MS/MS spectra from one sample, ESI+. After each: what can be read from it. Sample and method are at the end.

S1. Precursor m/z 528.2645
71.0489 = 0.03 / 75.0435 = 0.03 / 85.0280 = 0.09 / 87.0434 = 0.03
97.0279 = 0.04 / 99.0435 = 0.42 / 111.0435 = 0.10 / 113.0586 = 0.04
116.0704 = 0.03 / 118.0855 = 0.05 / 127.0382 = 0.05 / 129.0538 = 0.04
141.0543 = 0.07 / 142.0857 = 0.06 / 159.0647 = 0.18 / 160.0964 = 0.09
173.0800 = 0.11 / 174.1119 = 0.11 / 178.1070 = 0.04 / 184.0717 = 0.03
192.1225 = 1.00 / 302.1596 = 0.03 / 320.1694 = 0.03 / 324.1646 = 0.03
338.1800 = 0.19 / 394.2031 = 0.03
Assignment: Likely formula C22H41NO13 ([M+H]+, ion C22H42NO13+). Likely class: Organooxygen compounds. Estimated probability 0.93. Retention time: 0.9 min.
Peak assignments: 85.0280 C4H5O2+ | 99.0435 C5H7O2+ | 111.0435 C6H7O2+ | 113.0586 C6H9O2+ | 118.0855 C5H12NO2+ | 127.0382 C6H7O3+ | 141.0543 C7H9O3+ | 142.0857 C7H12NO2+ | 159.0647 C7H11O4+ | 160.0964 C7H14NO3+ | 173.0800 C8H13O4+ | 174.1119 C8H16NO3+ | 192.1225 C8H18NO4+ | 338.1800 C14H28NO8+

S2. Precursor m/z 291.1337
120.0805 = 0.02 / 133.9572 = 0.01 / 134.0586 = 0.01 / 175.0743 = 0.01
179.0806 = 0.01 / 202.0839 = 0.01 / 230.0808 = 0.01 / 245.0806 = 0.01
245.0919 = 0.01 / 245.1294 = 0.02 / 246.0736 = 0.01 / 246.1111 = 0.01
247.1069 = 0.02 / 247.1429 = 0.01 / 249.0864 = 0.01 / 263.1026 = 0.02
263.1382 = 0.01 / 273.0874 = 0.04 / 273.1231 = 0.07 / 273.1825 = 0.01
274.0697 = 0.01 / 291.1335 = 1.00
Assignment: Ion formula C15H19N2O4+; adduct and structure open. Estimated probability 0.97. Retention time: 1.6 min.
Candidates for C15H18N2O4 [M+H]+, with the chance of each: COc1ccc(-c2noc(C(=O)N(C)C)c2C(C)O)cc1 (13%) | not listed (87%)
Peak assignments: 120.0805 C8H10N+ | 134.0586 C8H8NO+ | 175.0743 C11H11O2+ | 179.0806 C9H11N2O2+ | 230.0808 C13H12NO3+ | 245.0806 C14H13O4+ | 245.0919 C13H13N2O3+ | 246.1111 C14H16NO3+ | 247.1069 C13H15N2O3+ | 247.1429 C14H19N2O2+ | 249.0864 C12H13N2O4+ | 263.1026 C13H15N2O4+ | 263.1382 C14H19N2O3+ | 273.1231 C15H17N2O3+ | 291.1335 C15H19N2O4+ (precursor)

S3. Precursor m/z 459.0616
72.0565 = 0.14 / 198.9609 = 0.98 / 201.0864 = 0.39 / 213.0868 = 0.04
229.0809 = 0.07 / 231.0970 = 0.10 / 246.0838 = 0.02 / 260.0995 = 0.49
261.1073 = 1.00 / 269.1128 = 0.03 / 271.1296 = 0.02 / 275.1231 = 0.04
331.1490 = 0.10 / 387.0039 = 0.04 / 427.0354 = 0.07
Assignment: No confident match or formula. Retention time: 2.5 min.

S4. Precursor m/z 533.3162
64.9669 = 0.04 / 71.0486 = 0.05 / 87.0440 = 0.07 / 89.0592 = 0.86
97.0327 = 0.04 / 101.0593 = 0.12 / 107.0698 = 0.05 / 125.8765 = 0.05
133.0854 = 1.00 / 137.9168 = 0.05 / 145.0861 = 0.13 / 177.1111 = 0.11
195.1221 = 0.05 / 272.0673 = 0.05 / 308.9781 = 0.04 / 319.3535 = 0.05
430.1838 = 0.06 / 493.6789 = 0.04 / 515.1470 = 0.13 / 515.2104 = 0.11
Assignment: Likely formula C23H48O13 ([M+H]+, ion C23H49O13+). Estimated probability 0.96. Retention time: 3.6 min.
Peak assignments: 71.0486 C4H7O+ | 87.0440 C4H7O2+ | 89.0592 C4H9O2+ | 101.0593 C5H9O2+ | 107.0698 C4H11O3+ | 133.0854 C6H13O3+ | 145.0861 C7H13O3+ | 177.1111 C8H17O4+ | 195.1221 C8H19O5+

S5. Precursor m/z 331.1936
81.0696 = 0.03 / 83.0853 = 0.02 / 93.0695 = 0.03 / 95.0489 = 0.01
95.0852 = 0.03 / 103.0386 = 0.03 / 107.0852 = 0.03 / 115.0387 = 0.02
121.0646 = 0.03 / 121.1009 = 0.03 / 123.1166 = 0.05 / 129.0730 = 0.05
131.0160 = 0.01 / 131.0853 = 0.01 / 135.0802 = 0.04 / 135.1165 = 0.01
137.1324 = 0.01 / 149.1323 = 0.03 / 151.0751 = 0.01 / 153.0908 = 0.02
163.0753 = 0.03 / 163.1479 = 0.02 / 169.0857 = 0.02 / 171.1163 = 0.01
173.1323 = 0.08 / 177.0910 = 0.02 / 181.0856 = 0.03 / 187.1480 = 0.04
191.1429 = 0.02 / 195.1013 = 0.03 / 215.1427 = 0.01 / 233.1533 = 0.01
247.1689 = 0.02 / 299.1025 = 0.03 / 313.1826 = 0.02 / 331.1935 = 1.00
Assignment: C17H31O4S+ fits the precursor and fragments; [M+H]+ of C17H30O4S. Structure not assigned. Retention time: 4.2 min.
Peak assignments: 81.0696 C6H9+ | 83.0853 C6H11+ | 93.0695 C7H9+ | 95.0489 C6H7O+ | 95.0852 C7H11+ | 103.0386 C4H7O3+ | 107.0852 C8H11+ | 115.0387 C5H7O3+ | 121.0646 C8H9O+ | 121.1009 C9H13+ | 123.1166 C9H15+ | 129.0730 C7H13S+ | 131.0160 C5H7O2S+ | 131.0853 C10H11+ | 135.0802 C9H11O+ | 135.1165 C10H15+ | 137.1324 C10H17+ | 149.1323 C11H17+ | 151.0751 C9H11O2+ | 153.0908 C9H13O2+ | 163.0753 C10H11O2+ | 163.1479 C12H19+ | 169.0857 C9H13O3+ | 171.1163 C13H15+ | 173.1323 C13H17+ | 177.0910 C11H13O2+ | 181.0856 C10H13O3+ | 187.1480 C14H19+ | 191.1429 C13H19O+ | 195.1013 C11H15O3+ | 215.1427 C15H19O+ | 233.1533 C15H21O2+ | 247.1689 C16H23O2+ | 313.1826 C17H29O3S+ | 331.1935 C17H31O4S+ (precursor)

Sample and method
Source given for the study: environmental samples
MS platform: LTQ Orbitrap Elite
Material: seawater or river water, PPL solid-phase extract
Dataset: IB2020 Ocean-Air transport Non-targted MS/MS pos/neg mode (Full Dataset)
